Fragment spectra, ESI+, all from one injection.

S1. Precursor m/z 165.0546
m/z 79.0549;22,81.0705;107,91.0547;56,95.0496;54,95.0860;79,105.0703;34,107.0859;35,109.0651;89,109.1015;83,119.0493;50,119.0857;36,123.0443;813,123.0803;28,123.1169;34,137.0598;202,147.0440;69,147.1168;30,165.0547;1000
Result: Ion formula C9H9O3+; adduct and structure open. Eluted at 11.8 min.
Assigned peaks: 81.0705 C6H9+ (loss of C3O3) | 91.0547 C7H7+ (loss of C2H2O3) | 95.0496 C6H7O+ (loss of C3H2O2) | 109.0651 C7H9O+ (loss of C2O2) | 119.0493 C8H7O+ (loss of CH2O2) | 123.0443 C7H7O2+ (loss of C2H2O) | 137.0598 C8H9O2+ (loss of CO) | 147.0440 C9H7O2+ (loss of H2O) | 165.0547 precursor

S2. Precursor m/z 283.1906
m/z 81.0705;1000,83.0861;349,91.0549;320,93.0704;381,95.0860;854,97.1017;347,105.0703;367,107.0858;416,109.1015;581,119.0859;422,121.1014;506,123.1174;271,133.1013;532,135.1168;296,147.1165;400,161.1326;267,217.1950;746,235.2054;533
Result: Ion formula C16H27O4+; adduct and structure open. Eluted at 11.8 min.
Assigned peaks: 81.0705 C6H9+ | 83.0861 C6H11+ | 91.0549 C7H7+ | 93.0704 C7H9+ | 95.0860 C7H11+ | 97.1017 C7H13+ | 105.0703 C8H9+ | 107.0858 C8H11+ | 109.1015 C8H13+ | 119.0859 C9H11+ | 121.1014 C9H13+ | 123.1174 C9H15+ | 133.1013 C10H13+ | 135.1168 C10H15+ | 147.1165 C11H15+ | 161.1326 C12H17+

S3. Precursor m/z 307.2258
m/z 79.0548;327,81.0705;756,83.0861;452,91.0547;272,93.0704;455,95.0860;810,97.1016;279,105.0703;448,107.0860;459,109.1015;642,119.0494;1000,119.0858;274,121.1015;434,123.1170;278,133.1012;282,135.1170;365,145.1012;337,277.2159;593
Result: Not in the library, but it fragments like FA 18:4 offset by +30.0106 = +CH2O. 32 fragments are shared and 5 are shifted. That gives C19H30O3 ([M+H]+). Treat the relationship as a lead only. Eluted at 11.8 min.
Assigned peaks: 79.0548 C6H7+ | 81.0705 C6H9+ | 83.0861 C6H11+ | 91.0547 C7H7+ | 93.0704 C7H9+ | 95.0860 C7H11+ | 97.1016 C7H13+ | 105.0703 C8H9+ | 107.0860 C8H11+ | 109.1015 C8H13+ | 119.0858 C9H11+ | 121.1015 C9H13+ | 123.1170 C9H15+ | 133.1012 C10H13+ | 135.1170 C10H15+ | 145.1012 C11H13+ | 277.2159 C18H29O2+ (loss of CH2O)

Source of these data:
The study covers: Fungi, Bacteria, Eukaryota
Preparation in this study: Sediment extracts analysed by UHPLC coupled to Q Exactive Orbitrap mass spectrometer.
Run details: material: ocean sediment; method: UHPLC Q Exactive Orbitrap
Title: Ocean Sediments
Tags: Ocean sediments, marine metabolites
